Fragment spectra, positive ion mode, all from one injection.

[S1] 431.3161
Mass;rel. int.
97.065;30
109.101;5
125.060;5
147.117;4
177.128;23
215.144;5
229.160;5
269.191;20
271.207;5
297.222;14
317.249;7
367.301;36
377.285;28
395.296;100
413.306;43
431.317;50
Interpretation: Level 3: C27H42O4 | [M+H]+ | C1CC2(C)C(=CC1=O)CC(O)C1C2CCC2(C)C(C(C)CCCC(C)C(=O)O)CCC12 or isomer Ambiguous: CC(CCCC(C)C1CCC2C3C(O)C=C4CC(=O)CCC4(C)C3CCC12C)C(=O)O fits too. Retention time: 278 s.
Fragment ions: 97.065 = C6H9O+ | 109.101 = C8H13+ | 125.060 = C7H9O2+ | 147.117 = C11H15+ | 177.128 = C12H17O+ | 215.144 = C15H19O+ | 229.160 = C16H21O+ | 269.191 = C19H25O+ | 271.207 = C19H27O+ | 297.222 = C21H29O+ | 317.249 = C21H33O2+ | 367.301 = C26H39O+ | 377.285 = C27H37O+ | 395.296 = C27H39O2+ | 413.306 = C27H41O3+ | 431.317 = C27H43O4+ precursor

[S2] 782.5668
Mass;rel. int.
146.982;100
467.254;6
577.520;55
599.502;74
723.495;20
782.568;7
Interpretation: Ion formula C42H82NNaO8P+; adduct and structure open. Retention time: 1225 s.
Fragment ions: 146.982 = C2H5NaO4P+ | 467.254 = C23H41NaO6P+ | 723.495 = C39H73NaO8P+ | 782.568 = C42H82NNaO8P+ precursor

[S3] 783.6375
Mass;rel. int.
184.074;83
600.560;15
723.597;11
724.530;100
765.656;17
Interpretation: sphingomyelin; SM 40:3;O2; C45H87N2O6P; [M+H]+. Retention time: 1244 s.
Fragment ions: 184.074 = C5H15NO4P+ | 723.597 = C43H82NO5P+•

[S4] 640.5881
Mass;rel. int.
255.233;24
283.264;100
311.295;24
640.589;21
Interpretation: Tentative composition C39H78NO5+. Retention time: 1297 s.
Fragment ions: 255.233 = C16H31O2+ | 283.264 = C18H35O2+ | 311.295 = C20H39O2+ | 640.589 = C39H78NO5+ precursor

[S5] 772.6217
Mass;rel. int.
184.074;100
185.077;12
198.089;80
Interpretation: Lipid: PC O-36:2 (C44H86NO7P, [M+H]+). Sum composition; the individual chains are not resolved. Retention time: 1357 s.
Fragment ions: 184.074 = C5H15NO4P+ | 198.089 = C6H17NO4P+

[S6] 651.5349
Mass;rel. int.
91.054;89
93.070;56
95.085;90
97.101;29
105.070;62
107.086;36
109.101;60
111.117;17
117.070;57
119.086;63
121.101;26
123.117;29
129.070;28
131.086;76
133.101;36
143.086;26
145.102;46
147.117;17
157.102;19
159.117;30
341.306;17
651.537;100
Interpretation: Ion C43H71O4+, likely [M+H-H2O]+ of C43H72O5; structure open. Retention time: 1359 s.
Fragment ions: 91.054 = C7H7+ | 93.070 = C7H9+ | 95.085 = C7H11+ | 97.101 = C7H13+ | 105.070 = C8H9+ | 107.086 = C8H11+ | 109.101 = C8H13+ | 111.117 = C8H15+ | 117.070 = C9H9+ | 119.086 = C9H11+ | 121.101 = C9H13+ | 123.117 = C9H15+ | 129.070 = C10H9+ | 131.086 = C10H11+ | 133.101 = C10H13+ | 143.086 = C11H11+ | 145.102 = C11H13+ | 147.117 = C11H15+ | 157.102 = C12H13+ | 159.117 = C12H15+ | 341.306 = C21H41O3+ | 651.537 = C43H71O4+ precursor

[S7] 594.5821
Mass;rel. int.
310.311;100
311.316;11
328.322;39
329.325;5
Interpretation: Ion C38H76NO3+, likely [M+H]+ of C38H75NO3; structure open. Retention time: 1460 s.
Fragment ions: 310.311 = C20H40NO+ | 328.322 = C20H42NO2+
Structure candidates for C38H75NO3 [M+H]+, most likely first: 0.18 2-(octadecanoylamino)ethyl octadecanoate, CCCCCCCCCCCCCCCCCC(=O)NCCOC(=O)CCCCCCCCCCCCCCCCC | 0.03 N-(2-hydroxyethyl)-N-octadecanoyloctadecanamide, CCCCCCCCCCCCCCCCCC(=O)N(CCO)C(=O)CCCCCCCCCCCCCCCCC | 0.79 not listed

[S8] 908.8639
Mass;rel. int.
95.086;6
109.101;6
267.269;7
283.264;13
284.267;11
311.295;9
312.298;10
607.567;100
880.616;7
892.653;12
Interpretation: [M+NH4]+ of TG 54:0, C57H110O6 (rule-based lipid annotation). Sum composition; the individual chains are not resolved. Retention time: 1806 s.
Fragment ions: 95.086 = C7H11+ | 109.101 = C8H13+ | 267.269 = C18H35O+ | 283.264 = C18H35O2+ | 311.295 = C20H39O2+ | 607.567 = C39H75O4+

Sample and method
Sample origin: Homo sapiens
Acquired on: LTQ Velos ETD
Sample: method: LC-MS/MS lipidomics, positive mode; material: cerebrospinal fluid; clinical group: reference population, no known metabolic disease
Dataset: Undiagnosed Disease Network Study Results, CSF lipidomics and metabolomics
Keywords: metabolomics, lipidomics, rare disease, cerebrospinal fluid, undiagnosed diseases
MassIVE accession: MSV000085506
